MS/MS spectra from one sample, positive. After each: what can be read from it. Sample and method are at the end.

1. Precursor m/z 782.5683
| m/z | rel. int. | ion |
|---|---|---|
| 122.097 | 43 | C8H12N+ |
| 146.981 | 323 | C2H5NaO4P+ |
| 184.073 | 999 |  |
| 185.076 | 80 |  |
| 577.520 | 83 |  |
| 599.494 | 65 |  |
| 600.505 | 36 |  |
| 780.545 | 49 |  |
| 782.564 | 220 | precursor |
The ion is C42H82NNaO8P+. Class: Glycerophospholipids. It comes off at 53.5 min.

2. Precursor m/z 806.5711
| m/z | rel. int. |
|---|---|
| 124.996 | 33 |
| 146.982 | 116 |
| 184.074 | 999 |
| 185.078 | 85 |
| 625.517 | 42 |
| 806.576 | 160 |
Likely formula C46H80NO8P ([M+H]+, ion C46H81NO8P+). Class: Glycerophospholipids. It comes off at 46.4 min.

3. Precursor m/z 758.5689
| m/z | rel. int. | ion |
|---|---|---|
| 125.001 | 49 | C2H6O4P+ |
| 146.981 | 100 |  |
| 184.074 | 999 |  |
| 185.078 | 76 |  |
| 551.507 | 52 | C35H67O4+ |
| 573.479 | 38 |  |
| 756.554 | 112 |  |
| 758.567 | 211 | precursor |
Likely formula C42H80NO8P ([M+H]+, ion C42H81NO8P+). Class: Glycerophospholipids. It comes off at 47.5 min.

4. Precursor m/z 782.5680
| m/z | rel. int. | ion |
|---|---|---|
| 122.096 | 53 | C8H12N+ |
| 146.983 | 187 |  |
| 184.075 | 999 |  |
| 185.079 | 35 |  |
| 577.512 | 59 |  |
| 599.502 | 62 |  |
| 780.540 | 50 |  |
| 781.001 | 32 |  |
| 782.567 | 186 | precursor |
The ion is C42H82NNaO8P+. Class: Glycerophospholipids. It comes off at 52.5 min.

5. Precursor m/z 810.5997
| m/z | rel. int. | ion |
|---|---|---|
| 109.102 | 54 | C8H13+ |
| 125.002 | 61 |  |
| 133.107 | 44 |  |
| 146.982 | 203 | C2H5NaO4P+ |
| 150.126 | 170 |  |
| 179.874 | 57 |  |
| 184.075 | 999 |  |
| 185.080 | 87 |  |
| 208.001 | 85 |  |
| 575.517 | 52 |  |
| 603.526 | 47 |  |
| 625.513 | 87 |  |
| 626.529 | 51 |  |
| 627.537 | 81 |  |
| 627.591 | 61 |  |
| 628.520 | 69 |  |
| 629.561 | 46 |  |
| 649.543 | 58 |  |
| 721.446 | 79 |  |
| 732.628 | 53 |  |
| 755.495 | 42 |  |
| 756.563 | 44 |  |
| 780.558 | 137 | C42H80NNaO8P+ (C2H6 lost) |
| 781.557 | 72 |  |
| 806.561 | 57 |  |
| 808.588 | 240 |  |
| 809.016 | 52 |  |
| 810.605 | 417 | precursor |
The ion is C44H86NNaO8P+. This ion alone may not settle the call. It comes off at 48.8 min.

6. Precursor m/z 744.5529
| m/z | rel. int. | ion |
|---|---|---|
| 89.912 | 72 |  |
| 97.101 | 121 | C7H13+ |
| 107.092 | 67 |  |
| 109.100 | 57 | C8H13+ |
| 120.960 | 45 |  |
| 135.118 | 108 | C10H15+ |
| 145.920 | 61 |  |
| 146.980 | 100 |  |
| 164.008 | 68 |  |
| 184.072 | 999 | C5H15NO4P+ |
| 185.081 | 129 | C9H13O4+ |
| 219.206 | 58 |  |
| 247.242 | 69 | C18H31+ |
| 279.264 | 86 |  |
| 306.282 | 45 | C20H36NO+ |
| 417.920 | 63 |  |
| 463.253 | 84 |  |
| 601.507 | 67 |  |
| 603.538 | 164 | C39H71O4+ (C2H8NO4P lost) |
| 604.536 | 47 |  |
| 605.475 | 53 |  |
| 605.549 | 145 |  |
| 606.549 | 67 | C38H72NO4+ (C3H7O4P lost) |
| 734.548 | 68 |  |
| 735.579 | 55 |  |
| 738.548 | 74 |  |
| 741.965 | 49 |  |
| 742.529 | 103 |  |
The ion is C41H79NO8P+. It comes off at 47.9 min.

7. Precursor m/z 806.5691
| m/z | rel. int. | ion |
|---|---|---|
| 124.998 | 102 | C2H6O4P+ |
| 146.982 | 35 |  |
| 184.074 | 999 |  |
| 185.075 | 120 |  |
| 186.082 | 40 |  |
| 266.260 | 60 |  |
| 356.057 | 41 |  |
| 413.020 | 51 |  |
| 522.337 | 42 |  |
| 623.496 | 42 |  |
| 625.497 | 42 |  |
| 781.562 | 31 |  |
| 787.044 | 42 |  |
| 806.577 | 391 | precursor |
Likely formula C46H80NO8P ([M+H]+, ion C46H81NO8P+). Class: Glycerophospholipids. It comes off at 46.9 min.

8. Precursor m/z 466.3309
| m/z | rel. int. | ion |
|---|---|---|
| 98.983 | 83 | H4O4P+ |
| 155.014 | 44 |  |
| 198.060 | 64 |  |
| 294.319 | 999 | C20H40N+ (C3H9O6P lost) |
| 295.321 | 237 |  |
| 312.329 | 269 | C20H42NO+ (C3H7O5P lost) |
| 313.322 | 67 |  |
| 448.315 | 194 | C23H47NO5P+ (H2O lost) |
| 463.280 | 41 |  |
| 464.320 | 68 |  |
| 466.331 | 649 | precursor |
Likely formula C23H48NO6P ([M+H]+, ion C23H49NO6P+). Class: Glycerophospholipids. It comes off at 47.8 min.
Ranked candidates for C23H48NO6P [M+H]+: CCCCCCCCC=CCCCCCCCCNCCOP(=O)(O)OCC(O)CO (in silico): 9% | other: 91%

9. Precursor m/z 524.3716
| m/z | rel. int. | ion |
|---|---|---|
| 125.001 | 89 | C2H6O4P+ |
| 184.074 | 999 |  |
| 185.077 | 73 |  |
| 186.084 | 30 |  |
| 215.154 | 31 |  |
| 242.148 | 33 |  |
| 322.889 | 30 |  |
| 524.373 | 198 | precursor |
The ion is C26H55NO7P+. It comes off at 45.6 min.

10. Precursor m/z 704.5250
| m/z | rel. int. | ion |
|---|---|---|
| 149.139 | 88 |  |
| 184.073 | 999 | C5H15NO4P+ |
| 185.071 | 54 |  |
| 186.079 | 64 |  |
| 701.557 | 115 |  |
| 704.531 | 339 | precursor |
Likely formula C38H74NO8P ([M+H]+, ion C38H75NO8P+). Class: Glycerophospholipids. It comes off at 46.9 min.

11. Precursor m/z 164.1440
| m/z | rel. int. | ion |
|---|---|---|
| 106.901 | 62 |  |
| 107.073 | 41 |  |
| 120.083 | 108 |  |
| 121.088 | 63 |  |
| 133.982 | 37 |  |
| 134.096 | 626 | C9H12N+ (C2H6 lost) |
| 134.976 | 46 |  |
| 135.104 | 563 |  |
| 136.105 | 71 |  |
| 146.101 | 64 |  |
| 147.092 | 41 |  |
| 148.111 | 135 | C10H14N+ (CH4 lost) |
| 149.120 | 551 |  |
| 150.126 | 48 | C10H16N+ (CH2 lost) |
| 151.942 | 46 |  |
| 162.109 | 85 |  |
| 162.131 | 49 |  |
| 164.144 | 999 | precursor |
Likely formula C11H17N ([M+H]+, ion C11H18N+). It comes off at 44.8 min.

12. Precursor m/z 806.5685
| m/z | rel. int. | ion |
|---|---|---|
| 146.978 | 158 |  |
| 184.073 | 999 | C5H15NO4P+ |
| 185.074 | 65 |  |
| 186.079 | 61 |  |
| 207.999 | 88 | C5H7NO6P+ |
| 601.502 | 51 |  |
| 624.509 | 70 |  |
| 749.510 | 86 | C43H74O8P+ (C3H7N lost) |
| 762.460 | 54 |  |
| 806.562 | 420 | precursor |
Likely formula C46H80NO8P ([M+H]+, ion C46H81NO8P+). It comes off at 44.3 min.

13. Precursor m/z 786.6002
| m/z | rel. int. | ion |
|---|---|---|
| 124.999 | 41 | C2H6O4P+ |
| 146.985 | 33 |  |
| 184.075 | 999 |  |
| 604.552 | 32 |  |
| 605.554 | 52 | C39H73O4+ (C5H12NO4P lost) |
| 783.578 | 52 |  |
| 784.572 | 150 |  |
| 786.598 | 202 | precursor |
The ion is C44H85NO8P+. Class: Glycerophospholipids. It comes off at 46.6 min.

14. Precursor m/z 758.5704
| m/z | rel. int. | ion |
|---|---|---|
| 124.999 | 35 |  |
| 146.982 | 208 |  |
| 184.075 | 999 |  |
| 185.078 | 67 |  |
| 551.501 | 59 |  |
| 573.485 | 72 | C37H65O4+ (C5H16NO4P lost) |
| 574.488 | 35 |  |
| 756.551 | 102 |  |
| 758.568 | 144 | precursor |
Likely formula C42H80NO8P ([M+H]+, ion C42H81NO8P+). Class: Glycerophospholipids. It comes off at 47.0 min.

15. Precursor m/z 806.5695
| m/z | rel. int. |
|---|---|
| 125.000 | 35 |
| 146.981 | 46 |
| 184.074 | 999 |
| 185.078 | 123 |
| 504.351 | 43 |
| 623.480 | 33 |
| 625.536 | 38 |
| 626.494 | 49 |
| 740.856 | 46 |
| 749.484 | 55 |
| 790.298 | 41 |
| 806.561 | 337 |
Likely formula C46H80NO8P ([M+H]+, ion C46H81NO8P+). Class: Glycerophospholipids. It comes off at 45.3 min.

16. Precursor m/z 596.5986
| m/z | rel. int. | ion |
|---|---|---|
| 94.120 | 30 |  |
| 102.094 | 34 |  |
| 122.094 | 28 |  |
| 164.152 | 27 |  |
| 179.003 | 30 |  |
| 214.138 | 31 |  |
| 283.267 | 448 | C18H35O2+ |
| 284.270 | 127 |  |
| 311.297 | 409 | C20H39O2+ |
| 312.326 | 474 | C20H42NO+ |
| 313.332 | 137 |  |
| 314.336 | 21 |  |
| 325.207 | 27 |  |
| 328.330 | 39 |  |
| 330.329 | 41 |  |
| 331.355 | 21 |  |
| 340.359 | 435 | C22H46NO+ |
| 341.363 | 258 |  |
| 342.370 | 42 | C22H48NO+ |
| 356.361 | 19 |  |
| 358.371 | 40 | C22H48NO2+ |
| 359.374 | 36 |  |
| 375.251 | 25 |  |
| 529.212 | 20 |  |
| 594.380 | 23 |  |
| 596.600 | 999 | precursor |
The ion is C38H78NO3+. It comes off at 51.7 min.

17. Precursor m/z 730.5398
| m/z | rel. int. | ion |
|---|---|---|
| 124.997 | 47 |  |
| 152.121 | 43 |  |
| 184.073 | 999 | C5H15NO4P+ |
| 185.074 | 105 |  |
| 339.286 | 35 |  |
| 728.502 | 31 |  |
| 728.539 | 47 |  |
| 730.534 | 161 | precursor |
Likely formula C40H76NO8P ([M+H]+, ion C40H77NO8P+). Class: Glycerophospholipids. It comes off at 44.4 min.

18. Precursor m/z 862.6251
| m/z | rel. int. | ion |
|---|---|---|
| 146.982 | 49 |  |
| 203.150 | 54 |  |
| 252.273 | 119 |  |
| 256.259 | 48 |  |
| 264.269 | 999 | C18H34N+ |
| 265.273 | 296 |  |
| 266.272 | 61 |  |
| 282.278 | 223 | C18H36NO+ |
| 283.290 | 53 |  |
| 351.237 | 69 | C17H35O7+ |
| 502.495 | 52 | C34H64NO+ |
| 503.498 | 60 |  |
| 520.512 | 643 | C34H66NO2+ |
| 521.508 | 174 |  |
| 521.584 | 76 |  |
| 522.500 | 52 |  |
| 538.516 | 213 | C34H68NO3+ |
| 539.521 | 179 |  |
| 571.046 | 68 |  |
| 701.594 | 72 | C41H81O8+ (C5H7NO5 lost) |
| 794.520 | 67 |  |
| 795.503 | 49 |  |
| 796.504 | 47 |  |
| 844.625 | 188 | C46H86NO12+ (H2O lost) |
| 845.604 | 59 | C46H85O13+ (NH3 lost) |
| 846.618 | 112 |  |
| 860.575 | 68 |  |
| 862.625 | 210 | precursor |
[M+H]+ of Hex2Cer 34:1;O2, C46H87NO13. It comes off at 51.5 min.

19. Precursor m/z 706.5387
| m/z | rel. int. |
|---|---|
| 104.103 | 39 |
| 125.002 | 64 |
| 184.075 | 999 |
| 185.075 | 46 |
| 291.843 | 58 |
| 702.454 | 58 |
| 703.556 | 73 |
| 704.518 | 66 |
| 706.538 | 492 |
Likely formula C38H76NO8P ([M+H]+, ion C38H77NO8P+). Class: Glycerophospholipids. It comes off at 51.0 min.

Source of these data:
Sample origin: Homo sapiens
Acquired on: maXis
Study design: Metabolomics of human cystic fibrosis lung tissue samples analysed by mass spectrometry.
Clinical group: cystic fibrosis
Material: lung tissue
Method: maXis instrument
Title: CysticFibrosis LungTissue
